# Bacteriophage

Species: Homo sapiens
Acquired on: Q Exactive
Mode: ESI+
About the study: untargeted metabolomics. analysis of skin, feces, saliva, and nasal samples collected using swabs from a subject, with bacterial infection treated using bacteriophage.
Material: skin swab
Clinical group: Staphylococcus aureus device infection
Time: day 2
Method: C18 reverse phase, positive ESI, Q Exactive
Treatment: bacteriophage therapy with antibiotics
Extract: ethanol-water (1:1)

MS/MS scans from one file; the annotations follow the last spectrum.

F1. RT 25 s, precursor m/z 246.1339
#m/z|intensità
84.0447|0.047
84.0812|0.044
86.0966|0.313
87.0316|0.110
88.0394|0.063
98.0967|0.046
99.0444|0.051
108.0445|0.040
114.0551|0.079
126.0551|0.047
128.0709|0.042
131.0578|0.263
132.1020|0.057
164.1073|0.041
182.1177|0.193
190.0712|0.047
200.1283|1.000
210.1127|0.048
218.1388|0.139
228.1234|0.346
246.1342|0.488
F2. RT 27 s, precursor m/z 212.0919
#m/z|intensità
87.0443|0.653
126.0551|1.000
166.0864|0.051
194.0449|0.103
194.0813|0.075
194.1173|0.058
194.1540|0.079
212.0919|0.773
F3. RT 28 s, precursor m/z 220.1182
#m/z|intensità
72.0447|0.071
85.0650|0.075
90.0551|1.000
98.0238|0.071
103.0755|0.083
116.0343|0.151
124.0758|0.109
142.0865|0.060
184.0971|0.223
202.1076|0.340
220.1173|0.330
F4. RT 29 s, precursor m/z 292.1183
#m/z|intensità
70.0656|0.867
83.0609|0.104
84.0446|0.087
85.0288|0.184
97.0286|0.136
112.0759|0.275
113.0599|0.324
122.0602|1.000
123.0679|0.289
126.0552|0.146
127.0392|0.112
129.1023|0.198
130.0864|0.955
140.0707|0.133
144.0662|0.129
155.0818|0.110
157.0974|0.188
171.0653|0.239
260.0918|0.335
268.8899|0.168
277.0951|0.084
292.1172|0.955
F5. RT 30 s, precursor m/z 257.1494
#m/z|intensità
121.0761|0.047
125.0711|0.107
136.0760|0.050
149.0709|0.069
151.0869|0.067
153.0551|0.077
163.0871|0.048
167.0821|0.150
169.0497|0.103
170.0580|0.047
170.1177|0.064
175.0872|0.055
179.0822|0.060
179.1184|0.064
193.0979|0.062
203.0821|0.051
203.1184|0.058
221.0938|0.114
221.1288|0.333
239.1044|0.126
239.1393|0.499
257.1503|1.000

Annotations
F1 (246.1339): The ion is C11H20NO5+. Class: Carboxylic acids and derivatives.
Fragment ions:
84.0447 = C4H6NO+ (C7H14O4 lost)
84.0812 = C5H10N+ (C6H10O5 lost)
86.0966 = C5H12N+ (C6H8O5 lost)
88.0394 = C3H6NO2+ (C8H14O3 lost)
98.0967 = C6H12N+ (C5H8O5 lost)
99.0444 = C5H7O2+ (C6H13NO3 lost)
108.0445 = C6H6NO+ (C5H14O4 lost)
114.0551 = C5H8NO2+ (C6H12O3 lost)
126.0551 = C6H8NO2+ (C5H12O3 lost)
128.0709 = C6H10NO2+ (C5H10O3 lost)
132.1020 = C6H14NO2+ (C5H6O3 lost)
164.1073 = C10H14NO+ (CH6O4 lost)
182.1177 = C10H16NO2+ (CH2O2 + H2O lost)
190.0712 = C7H12NO5+ (C4H8 lost)
200.1283 = C10H18NO3+ (CH2O2 lost)
210.1127 = C11H16NO3+ (2 H2O lost)
218.1388 = C10H20NO4+ (CO lost)
228.1234 = C11H18NO4+ (H2O lost)
246.1342 = precursor
F2 (212.0919): Likely formula C10H13NO4 ([M+H]+, ion C10H14NO4+).
Fragment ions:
87.0443 = C4H7O2+ (C6H7NO2 lost)
126.0551 = C6H8NO2+ (C4H6O2 lost)
166.0864 = C9H12NO2+ (CH2O2 lost)
194.0813 = C10H12NO3+ (H2O lost)
212.0919 = precursor
Candidates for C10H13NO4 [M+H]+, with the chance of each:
12% 4-(3-hydroxy-2-methyl-4-oxo-1-pyridinyl)butanoic acid, Cc1c(O)c(=O)ccn1CCCC(=O)O
4% 4-[5-hydroxy-2-(hydroxymethyl)pyridin-1-ium-1-yl]butanoate, O=C([O-])CCC[n+]1cc(O)ccc1CO
84% something else
F3 (220.1182): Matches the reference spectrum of pantothenic acid. Formula C9H17NO5, ion [M+H]+, structure CC(C)(CO)C(O)C(=O)NCCC(=O)O. Compound class: Organic oxygen compounds > Organooxygen compounds.
Fragment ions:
72.0447 = C3H6NO+ (C6H12O4 lost)
85.0650 = C5H9O+ (C4H9NO4 lost)
90.0551 = C3H8NO2+ (C6H10O3 lost)
98.0238 = C4H4NO2+ (C5H14O3 lost)
103.0755 = C5H11O2+ from *C(O)C(C)(C)CO
116.0343 = C4H6NO3+ from *C(=O)NCCC(=O)O
124.0758 = C7H10NO+ (C2H8O4 lost)
142.0865 = C7H12NO2+ (C2H6O3 lost)
184.0971 = C9H14NO3+ (2 H2O lost)
202.1076 = C9H16NO4+ (H2O lost)
220.1173 = precursor
F4 (292.1183): The ion is C15H18NO5+.
Fragment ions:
70.0656 = C4H8N+
84.0446 = C4H6NO+
85.0288 = C4H5O2+
97.0286 = C5H5O2+ (C10H13NO3 lost)
112.0759 = C6H10NO+ (C9H8O4 lost)
113.0599 = C6H9O2+ (C9H9NO3 lost)
122.0602 = C7H8NO+ (C8H10O4 lost)
123.0679 = C7H9NO+•
126.0552 = C6H8NO2+ (C9H10O3 lost)
127.0392 = C6H7O3+ (C9H11NO2 lost)
130.0864 = C6H12NO2+ (C9H6O3 lost)
140.0707 = C7H10NO2+ (C8H8O3 lost)
144.0662 = C6H10NO3+ (C9H8O2 lost)
171.0653 = C8H11O4+ (C7H7NO lost)
260.0918 = C14H14NO4+ (CH4O lost)
292.1172 = precursor
F5 (257.1494): Ion formula probably C12H21N2O4+.
Fragment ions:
121.0761 = C7H9N2+ (C5H12O4 lost)
125.0711 = C6H9N2O+ (C6H12O3 lost)
136.0760 = C8H10NO+ (C4H11NO3 lost)
151.0869 = C8H11N2O+ (C4H10O3 lost)
153.0551 = C8H9O3+ (C4H12N2O lost)
163.0871 = C9H11N2O+ (C3H10O3 lost)
167.0821 = C8H11N2O2+ (C4H10O2 lost)
169.0497 = C8H9O4+ (C4H12N2 lost)
170.1177 = C9H16NO2+ (C3H5NO2 lost)
175.0872 = C10H11N2O+ (C2H10O3 lost)
179.0822 = C9H11N2O2+ (C3H10O2 lost)
179.1184 = C10H15N2O+ (C2H6O3 lost)
193.0979 = C10H13N2O2+ (C2H8O2 lost)
203.1184 = C12H15N2O+ (3 H2O lost)
221.1288 = C12H17N2O2+ (2 H2O lost)
239.1393 = C12H19N2O3+ (H2O lost)
257.1503 = precursor
